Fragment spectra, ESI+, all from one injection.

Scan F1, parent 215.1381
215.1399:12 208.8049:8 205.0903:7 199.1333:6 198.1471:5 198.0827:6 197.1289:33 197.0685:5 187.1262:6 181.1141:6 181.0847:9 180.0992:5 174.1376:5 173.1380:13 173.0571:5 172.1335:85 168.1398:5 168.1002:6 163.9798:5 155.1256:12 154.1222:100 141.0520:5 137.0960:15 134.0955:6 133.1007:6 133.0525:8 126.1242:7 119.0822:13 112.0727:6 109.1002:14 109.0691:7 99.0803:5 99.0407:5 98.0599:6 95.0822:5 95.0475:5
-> Likely formula C10H18N2O3 ([M+H]+, ion C10H19N2O3+). RT 2.6 min.
Peak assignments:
215.1399 = precursor
197.1289 = C10H17N2O2+ loss of H2O
172.1335 = C9H18NO2+ loss of HNCO
168.1002 = C9H14NO2+ loss of CH5NO
154.1222 = C9H16NO+ loss of CH3NO2
137.0960 = C9H13O+ loss of CH6N2O2
134.0955 = C9H12N+ loss of CH7NO3
109.1002 = C8H13+
99.0803 = C6H11O+
98.0599 = C5H8NO+
Chance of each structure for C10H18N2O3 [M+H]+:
Dethiobiotin, CC1NC(=O)NC1CCCCCC(=O)O 37%
2-[1-[(carbamoylamino)methyl]cyclohexyl]acetic acid, NC(=O)NCC1(CC(=O)O)CCCCC1 16%
not listed 47%

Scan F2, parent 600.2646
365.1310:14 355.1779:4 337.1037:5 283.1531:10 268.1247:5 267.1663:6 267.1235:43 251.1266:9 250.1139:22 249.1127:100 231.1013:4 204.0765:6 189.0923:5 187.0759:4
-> The ion is C28H42NO13+. Class: Lignan glycosides. RT 2.7 min.
Peak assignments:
365.1310 = C14H23NO10+•
283.1531 = C15H23O5+
267.1235 = C17H17NO2+•
251.1266 = C14H19O4+
249.1127 = C17H15NO+•
231.1013 = C14H15O3+

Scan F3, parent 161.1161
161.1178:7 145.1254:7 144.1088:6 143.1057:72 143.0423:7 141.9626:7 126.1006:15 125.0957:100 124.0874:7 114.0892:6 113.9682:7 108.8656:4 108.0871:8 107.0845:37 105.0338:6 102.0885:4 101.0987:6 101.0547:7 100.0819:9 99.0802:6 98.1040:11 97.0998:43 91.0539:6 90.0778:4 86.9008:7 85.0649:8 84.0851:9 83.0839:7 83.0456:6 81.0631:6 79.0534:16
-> Likely formula C8H16O3 ([M+H]+, ion C8H17O3+). RT 2.7 min.
Peak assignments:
161.1178 = precursor
143.1057 = C8H15O2+ loss of H2O
125.0957 = C8H13O+ loss of 2 H2O
107.0845 = C8H11+ loss of 3 H2O
99.0802 = C6H11O+ loss of C2H6O2
97.0998 = C7H13+ loss of CH2O2 + H2O
91.0539 = C7H7+ loss of CH10O3
85.0649 = C5H9O+ loss of C3H8O2
79.0534 = C6H7+ loss of C2H10O3
Chance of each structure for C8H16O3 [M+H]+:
3-Hydroxyoctanoic acid, CCCCCC(O)CC(=O)O 26%
8-Hydroxyoctanoic acid, O=C(O)CCCCCCCO 18%
7-Hydroxyoctanoic acid, CC(O)CCCCCC(=O)O 10%
not listed 46%

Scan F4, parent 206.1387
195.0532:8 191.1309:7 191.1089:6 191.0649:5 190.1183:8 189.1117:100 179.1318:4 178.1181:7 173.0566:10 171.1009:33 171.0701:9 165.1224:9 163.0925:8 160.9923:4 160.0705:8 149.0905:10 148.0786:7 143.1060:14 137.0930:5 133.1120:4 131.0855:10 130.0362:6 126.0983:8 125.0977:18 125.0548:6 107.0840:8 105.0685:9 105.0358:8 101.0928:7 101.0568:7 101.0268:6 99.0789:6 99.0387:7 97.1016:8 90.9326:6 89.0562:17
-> The ion is C9H20NO4+. RT 3.2 min.
Peak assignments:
189.1117 = C9H17O4+ loss of NH3
171.1009 = C9H15O3+ loss of H2O + NH3
143.1060 = C8H15O2+ loss of CH5NO2
105.0685 = C8H9+
97.1016 = C7H13+

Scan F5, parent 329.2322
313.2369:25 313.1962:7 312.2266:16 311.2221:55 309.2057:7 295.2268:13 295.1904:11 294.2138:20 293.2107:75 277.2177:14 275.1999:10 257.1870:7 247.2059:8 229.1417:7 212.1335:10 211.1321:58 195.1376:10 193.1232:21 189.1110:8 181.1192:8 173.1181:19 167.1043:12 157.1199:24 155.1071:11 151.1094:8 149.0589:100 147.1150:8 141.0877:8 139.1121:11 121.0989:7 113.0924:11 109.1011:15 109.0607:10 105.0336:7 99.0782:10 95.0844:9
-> The ion is C18H33O5+. RT 4.5 min.
Peak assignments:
311.2221 = C18H31O4+ loss of H2O
295.1904 = C17H27O4+ loss of CH6O
293.2107 = C18H29O3+ loss of 2 H2O
275.1999 = C18H27O2+ loss of 3 H2O
247.2059 = C17H27O+ loss of CH6O4
229.1417 = C12H21O4+
211.1321 = C12H19O3+
195.1376 = C12H19O2+
189.1110 = C9H17O4+
149.0589 = C9H9O2+
139.1121 = C9H15O+
109.1011 = C8H13+
105.0336 = C7H5O+
95.0844 = C7H11+

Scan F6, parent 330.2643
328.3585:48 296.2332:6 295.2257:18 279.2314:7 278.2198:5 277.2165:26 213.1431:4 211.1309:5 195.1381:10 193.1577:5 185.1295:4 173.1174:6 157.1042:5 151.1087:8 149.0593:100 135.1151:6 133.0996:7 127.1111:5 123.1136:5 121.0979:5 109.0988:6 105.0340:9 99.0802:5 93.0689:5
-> The ion is C18H36NO4+. RT 5.3 min.
Peak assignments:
295.2257 = C18H31O3+ loss of H2O + NH3
277.2165 = C18H29O2+ loss of 2 H2O + NH3
173.1174 = C9H17O3+
149.0593 = C9H9O2+
127.1111 = C8H15O+
105.0340 = C7H5O+
99.0802 = C6H11O+
93.0689 = C7H9+

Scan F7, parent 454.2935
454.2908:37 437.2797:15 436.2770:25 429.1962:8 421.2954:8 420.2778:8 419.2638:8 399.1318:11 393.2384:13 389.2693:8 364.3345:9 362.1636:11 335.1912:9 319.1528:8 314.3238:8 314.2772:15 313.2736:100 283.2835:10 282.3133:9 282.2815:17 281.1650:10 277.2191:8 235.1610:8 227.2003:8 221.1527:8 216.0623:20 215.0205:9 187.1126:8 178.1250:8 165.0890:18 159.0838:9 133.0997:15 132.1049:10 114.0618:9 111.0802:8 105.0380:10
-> Fragments are those of a lysophosphatidylethanolamine. Mass fits LPE 16:0, C21H44NO7P, as [M+H]+. RT 6.0 min.
Peak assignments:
454.2908 = precursor
393.2384 = C19H38O6P+ loss of C2H7NO
313.2736 = C19H37O3+
282.3133 = C19H40N+
227.2003 = C14H27O2+
221.1527 = C14H21O2+
216.0623 = C5H15NO6P+
133.0997 = C10H13+
111.0802 = C7H11O+

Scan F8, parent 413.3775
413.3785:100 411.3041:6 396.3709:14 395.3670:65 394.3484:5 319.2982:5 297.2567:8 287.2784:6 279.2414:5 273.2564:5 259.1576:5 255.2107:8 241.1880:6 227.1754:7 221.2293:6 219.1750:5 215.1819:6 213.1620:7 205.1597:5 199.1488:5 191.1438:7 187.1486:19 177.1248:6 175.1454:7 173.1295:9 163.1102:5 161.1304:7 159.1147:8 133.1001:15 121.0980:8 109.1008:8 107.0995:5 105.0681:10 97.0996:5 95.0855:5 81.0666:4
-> The ion is C29H49O+. Class: Steroids and steroid derivatives. RT 7.0 min.
Peak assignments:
413.3785 = precursor
395.3670 = C29H47+ loss of H2O
319.2982 = C22H39O+ loss of C7H10
297.2567 = C22H33+
273.2564 = C20H33+
255.2107 = C19H27+
213.1620 = C16H21+
163.1102 = C11H15O+
133.1001 = C10H13+
109.1008 = C8H13+
95.0855 = C7H11+
Chance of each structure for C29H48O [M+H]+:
C=CC12CC=C3CC(O)CCC3(C)C1CCC1(C)C(C(C)CCCC(C)C)CCC12 10%
CC(C)CCCC(C)C1CCC2C3=CC=C4CCC(O)CCC4(C)C(CCC21C)C3 8%
CC(C)CCCC(C)C1CCC2(C)C3=CC(=O)C4CC(C)CCC4(C)C3CCC12C 8%
not listed 74%

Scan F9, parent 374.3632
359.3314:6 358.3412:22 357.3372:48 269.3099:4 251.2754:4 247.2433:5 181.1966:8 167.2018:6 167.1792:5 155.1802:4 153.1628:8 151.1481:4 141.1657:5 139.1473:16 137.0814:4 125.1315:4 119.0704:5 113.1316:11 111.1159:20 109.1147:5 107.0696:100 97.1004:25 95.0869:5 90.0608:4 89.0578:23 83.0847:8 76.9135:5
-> The ion is C22H48NO3+. RT 8.2 min.
Peak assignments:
167.1792 = C12H23+
153.1628 = C11H21+
151.1481 = C11H19+
139.1473 = C10H19+
125.1315 = C9H17+
119.0704 = C5H11O3+
113.1316 = C8H17+
111.1159 = C8H15+
107.0696 = C4H11O3+
97.1004 = C7H13+
83.0847 = C6H11+
Chance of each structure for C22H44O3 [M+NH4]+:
2-[2-[(Z)-octadec-9-enoxy]ethoxy]ethanol, CCCCCCCCC=CCCCCCCCCOCCOCCO 38%
9-hydroxydocosanoic acid, CCCCCCCCCCCCCC(O)CCCCCCCC(=O)O 8%
3-hydroxydocosanoic acid, CCCCCCCCCCCCCCCCCCCC(O)CC(=O)O 4%
not listed 50%

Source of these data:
Organism or sample type: Homo sapiens
MS platform: maXis
Preparation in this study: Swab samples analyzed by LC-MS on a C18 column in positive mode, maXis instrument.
Method: C18 column, positive mode, maXis
Material: skin swab, hand
Dataset: Surferbiome London
MassIVE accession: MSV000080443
